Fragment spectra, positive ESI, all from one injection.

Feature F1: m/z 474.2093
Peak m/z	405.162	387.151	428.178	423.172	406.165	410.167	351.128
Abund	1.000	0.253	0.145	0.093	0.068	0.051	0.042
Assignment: No annotation. tR 323 s.

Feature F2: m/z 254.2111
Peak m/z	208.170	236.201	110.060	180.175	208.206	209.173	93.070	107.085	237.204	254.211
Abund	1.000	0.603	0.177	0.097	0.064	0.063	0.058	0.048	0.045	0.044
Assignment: Ion formula C15H28NO2+; adduct and structure open. Estimated probability 0.99. tR 323 s.
Peaks:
93.070 C7H9+ loss of C8H19NO2
107.085 C8H11+ loss of C7H17NO2
110.060 C6H8NO+ loss of C9H20O
180.175 C12H22N+ loss of C3H6O2
208.170 C13H22NO+ loss of C2H6O
208.206 C14H26N+ loss of CH2O2
236.201 C15H26NO+ loss of H2O
254.211 precursor

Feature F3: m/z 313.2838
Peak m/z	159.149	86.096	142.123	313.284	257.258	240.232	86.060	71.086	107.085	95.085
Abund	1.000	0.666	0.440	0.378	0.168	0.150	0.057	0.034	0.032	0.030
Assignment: Best formula C18H36N2O2 as [M+H]+; not identified further. tR 328 s.
Peaks:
86.060 C4H8NO+
86.096 C5H12N+
142.123 C8H16NO+ loss of C10H21NO
159.149 C8H19N2O+ loss of C10H18O
240.232 C15H30NO+ loss of C3H7NO
257.258 C15H33N2O+ loss of C3H4O
313.284 precursor

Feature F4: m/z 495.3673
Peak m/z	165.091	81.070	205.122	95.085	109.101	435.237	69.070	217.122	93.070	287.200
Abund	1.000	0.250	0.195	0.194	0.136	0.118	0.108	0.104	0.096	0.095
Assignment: Likely formula C29H50O6 ([M+H]+, ion C29H51O6+). Likely class: Prenol lipids. Estimated probability 0.91. tR 333 s.
Peaks:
69.070 C5H9+
81.070 C6H9+
93.070 C7H9+
95.085 C7H11+
109.101 C8H13+
165.091 C10H13O2+
205.122 C13H17O2+
217.122 C14H17O2+

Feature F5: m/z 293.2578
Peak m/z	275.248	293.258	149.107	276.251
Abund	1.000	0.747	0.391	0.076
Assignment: Ion formula probably C18H33N2O+. Estimated probability 0.70. tR 333 s.
Peaks:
149.107 C9H13N2+ loss of C9H20O
275.248 C18H31N2+ loss of H2O
293.258 precursor

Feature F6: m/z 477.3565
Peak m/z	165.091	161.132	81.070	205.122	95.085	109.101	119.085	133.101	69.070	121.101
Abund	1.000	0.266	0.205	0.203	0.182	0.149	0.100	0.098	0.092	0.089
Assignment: Ion formula C29H49O5+; adduct and structure open. Likely class: Prenol lipids. Estimated probability 0.99. tR 342 s.
Peaks:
69.070 C5H9+
81.070 C6H9+
95.085 C7H11+
109.101 C8H13+
119.085 C9H11+
121.101 C9H13+
161.132 C12H17+
165.091 C10H13O2+
205.122 C13H17O2+

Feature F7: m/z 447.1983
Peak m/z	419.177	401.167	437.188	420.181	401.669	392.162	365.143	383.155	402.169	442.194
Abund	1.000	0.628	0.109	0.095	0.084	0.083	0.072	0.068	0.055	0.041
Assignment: Unassigned. tR 343 s.

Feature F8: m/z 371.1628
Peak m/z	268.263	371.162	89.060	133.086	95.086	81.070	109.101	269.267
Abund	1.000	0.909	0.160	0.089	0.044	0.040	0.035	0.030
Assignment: No annotation. tR 343 s.

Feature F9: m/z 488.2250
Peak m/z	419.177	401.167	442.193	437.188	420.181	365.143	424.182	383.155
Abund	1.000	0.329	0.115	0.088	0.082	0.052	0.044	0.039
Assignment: No annotation. tR 344 s.

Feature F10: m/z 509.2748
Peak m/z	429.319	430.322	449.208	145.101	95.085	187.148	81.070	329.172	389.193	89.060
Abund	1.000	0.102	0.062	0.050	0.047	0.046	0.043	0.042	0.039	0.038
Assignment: Unknown. tR 352 s.

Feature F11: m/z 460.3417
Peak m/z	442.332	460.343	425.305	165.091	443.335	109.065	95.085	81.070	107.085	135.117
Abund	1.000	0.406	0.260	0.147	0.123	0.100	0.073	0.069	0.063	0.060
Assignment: Ion formula C28H46NO4+; adduct and structure open. Estimated probability 1.00. tR 354 s.
Peaks:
81.070 C6H9+
95.085 C7H11+
107.085 C8H11+
109.065 C7H9O+
135.117 C10H15+
165.091 C10H13O2+
425.305 C28H41O3+ loss of H2O + NH3
442.332 C28H44NO3+ loss of H2O
460.343 precursor

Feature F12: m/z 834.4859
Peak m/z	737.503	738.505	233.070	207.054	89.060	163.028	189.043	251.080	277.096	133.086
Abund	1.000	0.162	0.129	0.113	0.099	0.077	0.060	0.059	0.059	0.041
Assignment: No annotation. tR 365 s.

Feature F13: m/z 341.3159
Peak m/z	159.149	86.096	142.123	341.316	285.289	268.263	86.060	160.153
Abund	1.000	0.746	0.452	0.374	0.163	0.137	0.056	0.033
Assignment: Likely formula C20H40N2O2 ([M+H]+, ion C20H41N2O2+). Estimated probability 0.97. tR 372 s.
Peaks:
86.060 C4H8NO+
86.096 C5H12N+
142.123 C8H16NO+ loss of C12H25NO
159.149 C8H19N2O+ loss of C12H22O
268.263 C17H34NO+ loss of C3H7NO
285.289 C17H37N2O+ loss of C3H4O
341.316 precursor
Candidates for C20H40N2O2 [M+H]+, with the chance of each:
CCCCCCCCCCCC(=O)NCCCCCNC(=O)CC (in silico), p=0.13
other, p=0.87

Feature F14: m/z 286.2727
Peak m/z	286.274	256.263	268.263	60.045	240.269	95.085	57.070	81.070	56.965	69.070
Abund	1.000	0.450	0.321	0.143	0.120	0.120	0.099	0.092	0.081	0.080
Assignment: Ion formula C17H36NO2+; adduct and structure open. Estimated probability 1.00. tR 375 s.
Peaks:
57.070 C4H9+
60.045 C2H6NO+
69.070 C5H9+
81.070 C6H9+
95.085 C7H11+ loss of C10H25NO2
240.269 C16H34N+ loss of CH2O2
256.263 C16H34NO+ loss of CH2O
268.263 C17H34NO+ loss of H2O
286.274 precursor

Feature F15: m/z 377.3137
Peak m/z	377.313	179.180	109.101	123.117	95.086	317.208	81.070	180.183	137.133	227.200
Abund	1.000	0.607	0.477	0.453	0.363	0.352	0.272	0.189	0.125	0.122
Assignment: Likely formula C21H42N2O2 ([M+Na]+, ion C21H42N2NaO2+). Likely class: Fatty Acyls. Another ion of the same compound would help confirm this. Estimated probability 0.91. tR 377 s.
Peaks:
81.070 C6H9+
95.086 C7H11+
109.101 C8H13+
123.117 C9H15+
137.133 C10H17+
179.180 C13H23+ loss of C8H19N2NaO2
227.200 C14H27O2+ loss of C7H15N2Na
377.313 precursor

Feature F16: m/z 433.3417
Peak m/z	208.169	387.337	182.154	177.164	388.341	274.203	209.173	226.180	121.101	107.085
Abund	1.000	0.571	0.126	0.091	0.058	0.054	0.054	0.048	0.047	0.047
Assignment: Likely formula C26H44N2O3 ([M+H]+, ion C26H45N2O3+). Estimated probability 0.82. tR 380 s.
Peaks:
107.085 C8H11+
121.101 C9H13+
177.164 C13H21+
182.154 C11H20NO+
208.169 C13H22NO+
226.180 C13H24NO2+
387.337 C25H43N2O+ loss of CH2O2

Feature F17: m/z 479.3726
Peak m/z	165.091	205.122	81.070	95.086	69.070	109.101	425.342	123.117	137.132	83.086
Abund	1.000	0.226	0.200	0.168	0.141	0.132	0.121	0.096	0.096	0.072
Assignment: Likely formula C29H50O5 ([M+H]+, ion C29H51O5+). Estimated probability 0.95. tR 381 s.
Peaks:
69.070 C5H9+
81.070 C6H9+
83.086 C6H11+
95.086 C7H11+
109.101 C8H13+
123.117 C9H15+
137.132 C10H17+
165.091 C10H13O2+
205.122 C13H17O2+
425.342 C29H45O2+ loss of 3 H2O
Candidates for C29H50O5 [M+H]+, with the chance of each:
Cc1c(C)c2c(c(C)c1O)CCC(C)(CCCC(C)CCCC(C)(O)CCC(O)C(C)(C)O)O2, p=0.30
Cc1c(C)c2c(c(C)c1O)CCC(C)(CCCC(CO)CCCC(CO)CCCC(C)CO)O2, p=0.12
CCC(O)C(O)CCC(C)(O)CCCC(C)CCCC1(C)CCc2c(C)c(O)c(C)c(C)c2O1, p=0.06
other, p=0.52

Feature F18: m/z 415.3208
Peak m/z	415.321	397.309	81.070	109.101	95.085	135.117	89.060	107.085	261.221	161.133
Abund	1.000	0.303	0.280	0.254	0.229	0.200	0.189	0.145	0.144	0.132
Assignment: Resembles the [M+H-H2O]+ spectrum of cholestan-6-oxo-3,5-diol (LMST01010126) (CC(C)CCCC(C)C1CCC2C3CC(=O)C4(O)CC(O)CCC4(C)C3CCC12C, m/z 401.3414); the precursor differs by +O -H2. Ion formula C27H43O3+. Treat the relationship as a lead only. tR 384 s.
Peaks:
81.070 C6H9+
95.085 C7H11+
107.085 C8H11+
109.101 C8H13+
135.117 C10H15+
161.133 C12H17+
397.309 C27H41O2+ loss of H2O
415.321 precursor

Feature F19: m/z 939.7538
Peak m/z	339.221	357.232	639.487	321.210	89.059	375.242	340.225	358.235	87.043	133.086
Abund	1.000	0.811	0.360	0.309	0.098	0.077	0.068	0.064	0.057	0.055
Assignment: Unknown. tR 413 s.

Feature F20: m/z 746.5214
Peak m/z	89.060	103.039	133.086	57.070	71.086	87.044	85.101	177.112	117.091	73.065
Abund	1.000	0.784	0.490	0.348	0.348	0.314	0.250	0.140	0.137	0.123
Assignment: Likely formula C36H72O14 ([M+NH4]+, ion C36H76NO14+). Likely class: Carboxylic acids and derivatives. Estimated probability 0.98. tR 415 s.
Peaks:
57.070 C4H9+
71.086 C5H11+
73.065 C4H9O+
85.101 C6H13+
87.044 C4H7O2+
89.060 C4H9O2+
103.039 C4H7O3+
117.091 C6H13O2+
177.112 C8H17O4+
Candidates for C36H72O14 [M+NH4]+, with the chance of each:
CCCCCCCCCCCCOCCOCCOCCOCCOCCOCCOCCOCCOCCOCCOCCOCC(=O)O, p=0.49
CCCCCCCCCCCCOCCOCCOC(=O)COCCOCCOCCOCCOCCOCCOCCOCCOCCO (in silico), p=0.04
other, p=0.47

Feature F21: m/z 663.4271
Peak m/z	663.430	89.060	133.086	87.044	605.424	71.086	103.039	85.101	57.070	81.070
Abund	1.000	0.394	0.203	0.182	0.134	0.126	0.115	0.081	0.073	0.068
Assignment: Likely formula C32H64O12 ([M+Na]+, ion C32H64NaO12+). Likely class: Carboxylic acids and derivatives. Another ion of the same compound would help confirm this. Estimated probability 0.92. tR 415 s.
Peaks:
57.070 C4H9+
71.086 C5H11+
81.070 C6H9+
85.101 C6H13+
87.044 C4H7O2+
89.060 C4H9O2+
103.039 C4H7O3+
663.430 precursor

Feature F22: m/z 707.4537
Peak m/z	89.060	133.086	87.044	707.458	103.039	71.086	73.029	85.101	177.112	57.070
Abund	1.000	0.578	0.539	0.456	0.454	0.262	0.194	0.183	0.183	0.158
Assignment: Likely formula C34H68O13 ([M+Na]+, ion C34H68NaO13+). Another ion of the same compound would help confirm this. Estimated probability 0.93. tR 416 s.
Peaks:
57.070 C4H9+
71.086 C5H11+
73.029 C3H5O2+
85.101 C6H13+
87.044 C4H7O2+
89.060 C4H9O2+
103.039 C4H7O3+
177.112 C8H17O4+
707.458 precursor

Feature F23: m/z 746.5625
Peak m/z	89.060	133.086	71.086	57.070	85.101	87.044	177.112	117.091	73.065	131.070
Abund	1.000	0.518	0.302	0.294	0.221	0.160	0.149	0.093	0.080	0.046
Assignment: Likely formula C37H76O13 ([M+NH4]+, ion C37H80NO13+). Likely class: Organooxygen compounds. Estimated probability 0.97. tR 420 s.
Peaks:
57.070 C4H9+
71.086 C5H11+
73.065 C4H9O+
85.101 C6H13+
87.044 C4H7O2+
89.060 C4H9O2+
117.091 C6H13O2+
131.070 C6H11O3+
177.112 C8H17O4+
Candidates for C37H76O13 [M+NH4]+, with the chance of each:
CCCCCCCCCCCCCOCCOCCOCCOCCOCCOCCOCCOCCOCCOCCOCCOCCO, p=0.30
CC(C)CCCCCCCCCCOCCOCCOCCOCCOCCOCCOCCOCCOCCOCCOCCOCCO, p=0.06
other, p=0.64

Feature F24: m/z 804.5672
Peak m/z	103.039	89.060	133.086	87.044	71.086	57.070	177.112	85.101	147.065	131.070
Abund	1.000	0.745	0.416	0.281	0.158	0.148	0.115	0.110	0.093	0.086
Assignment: Likely formula C39H78O15 ([M+NH4]+, ion C39H82NO15+). Estimated probability 0.97. tR 426 s.
Peaks:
57.070 C4H9+
71.086 C5H11+
85.101 C6H13+
87.044 C4H7O2+
89.060 C4H9O2+
103.039 C4H7O3+
131.070 C6H11O3+
147.065 C6H11O4+
177.112 C8H17O4+
Candidates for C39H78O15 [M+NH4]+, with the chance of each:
CCCCCCCCCCCCCOCCOCCOCCOCCOCCOCCOCCOCCOCCOCCOCCOCCOCC(=O)O, p=0.44
CCCCCCCCCCCCCOC(=O)COCCOCCOCCOCCOCCOCCOCCOCCOCCOCCOCCOCCO (in silico), p=0.03
CCCCCCCCCCCCOCCOCCOCCOCCOCCOCCOCCOCCOCCOCCOCCOCCOCC(=O)OC, p=0.03
other, p=0.50

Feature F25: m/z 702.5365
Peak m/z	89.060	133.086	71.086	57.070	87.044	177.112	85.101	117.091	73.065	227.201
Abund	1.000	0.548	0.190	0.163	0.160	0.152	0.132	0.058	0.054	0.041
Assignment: Likely formula C35H72O12 ([M+NH4]+, ion C35H76NO12+). Likely class: Organooxygen compounds. Estimated probability 0.95. tR 427 s.
Peaks:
57.070 C4H9+
71.086 C5H11+
73.065 C4H9O+
85.101 C6H13+
87.044 C4H7O2+
89.060 C4H9O2+
117.091 C6H13O2+
177.112 C8H17O4+
227.201 C14H27O2+
Candidates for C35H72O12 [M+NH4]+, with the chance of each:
CCCCCCCCCCCCCOCCOCCOCCOCCOCCOCCOCCOCCOCCOCCOCCO, p=0.30
CC(C)CCCCCCCCCCOCCOCCOCCOCCOCCOCCOCCOCCOCCOCCOCCO, p=0.08
other, p=0.62

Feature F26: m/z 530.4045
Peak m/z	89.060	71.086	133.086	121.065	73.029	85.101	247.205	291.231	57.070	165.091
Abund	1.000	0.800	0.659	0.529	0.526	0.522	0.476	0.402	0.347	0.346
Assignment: Likely formula C29H52O7 ([M+NH4]+, ion C29H56NO7+). Estimated probability 0.98. tR 439 s.
Peaks:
57.070 C4H9+
71.086 C5H11+
73.029 C3H5O2+
85.101 C6H13+
121.065 C8H9O+
165.091 C10H13O2+
247.205 C17H27O+
291.231 C19H31O2+
Candidates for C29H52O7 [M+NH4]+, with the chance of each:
CCCCCCCCCc1ccc(OCCOCCOCCOCCOCCOCCOCC)cc1, p=0.06
CCCCCCCCCCCc1ccc(OCCOCCOCCOCCOCCOCCO)cc1 (in silico), p=0.05
other, p=0.89

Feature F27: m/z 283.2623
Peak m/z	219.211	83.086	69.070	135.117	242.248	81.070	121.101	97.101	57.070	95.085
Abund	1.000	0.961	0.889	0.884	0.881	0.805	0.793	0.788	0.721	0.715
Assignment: Level 3: C18H34O2 | [M+H]+ | FA 18:1 or isomer. The chain is known only by its carbons and double bonds. Class: fatty acid. tR 445 s.
Peaks:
57.070 C4H9+
69.070 C5H9+
81.070 C6H9+
83.086 C6H11+
95.085 C7H11+ loss of C11H24O2
97.101 C7H13+ loss of C11H22O2
121.101 C9H13+ loss of C9H22O2
135.117 C10H15+ loss of C8H20O2
219.211 C16H27+ loss of C2H8O2

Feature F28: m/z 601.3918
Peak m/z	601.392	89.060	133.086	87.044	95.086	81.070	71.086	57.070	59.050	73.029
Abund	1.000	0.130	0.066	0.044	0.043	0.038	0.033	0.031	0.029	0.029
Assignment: Likely formula C30H58O10 ([M+Na]+, ion C30H58NaO10+). Another ion of the same compound would help confirm this. Estimated probability 0.90. tR 458 s.
Peaks:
57.070 C4H9+
59.050 C3H7O+
71.086 C5H11+
73.029 C3H5O2+
81.070 C6H9+
87.044 C4H7O2+
89.060 C4H9O2+
95.086 C7H11+
601.392 precursor

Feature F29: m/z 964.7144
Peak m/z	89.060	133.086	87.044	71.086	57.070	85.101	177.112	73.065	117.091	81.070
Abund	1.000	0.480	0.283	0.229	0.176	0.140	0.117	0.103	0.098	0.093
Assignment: Likely formula C48H98O17 ([M+NH4]+, ion C48H102NO17+). Estimated probability 0.92. tR 489 s.
Peaks:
57.070 C4H9+
71.086 C5H11+
73.065 C4H9O+
81.070 C6H9+
85.101 C6H13+
87.044 C4H7O2+
89.060 C4H9O2+
117.091 C6H13O2+
177.112 C8H17O4+
Candidates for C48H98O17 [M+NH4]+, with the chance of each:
CCCCCCCCCCCCCCCCOCCOCCOCCOCCOCCOCCOCCOCCOCCOCCOCCOCCOCCOCCOCCOCCO, p=0.30
other, p=0.70

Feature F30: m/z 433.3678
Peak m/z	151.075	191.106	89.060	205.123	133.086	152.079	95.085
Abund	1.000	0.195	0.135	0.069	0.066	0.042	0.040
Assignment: Ion formula C28H49O3+; adduct and structure open. Estimated probability 1.00. tR 508 s.
Peaks:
95.085 C7H11+
151.075 C9H11O2+
191.106 C12H15O2+
205.123 C13H17O2+

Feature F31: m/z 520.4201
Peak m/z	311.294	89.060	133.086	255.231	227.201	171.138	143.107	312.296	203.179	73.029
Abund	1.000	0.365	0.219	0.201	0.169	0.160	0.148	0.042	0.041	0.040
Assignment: Ion formula probably C28H58NO7+. Estimated probability 0.51. tR 532 s.
Peaks:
73.029 C3H5O2+
143.107 C8H15O2+
171.138 C10H19O2+
203.179 C15H23+
227.201 C14H27O2+
255.231 C16H31O2+
311.294 C20H39O2+

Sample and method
Organism: Homo sapiens
Mass spectrometer: Q Exactive
Study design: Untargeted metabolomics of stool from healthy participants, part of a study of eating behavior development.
Run details: method: C18 RP-UHPLC, Q Exactive, positive mode; extract: ethanol-water (9:1); clinical group: healthy; material: stool
Study: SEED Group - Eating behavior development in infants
Keywords: Metabolomics
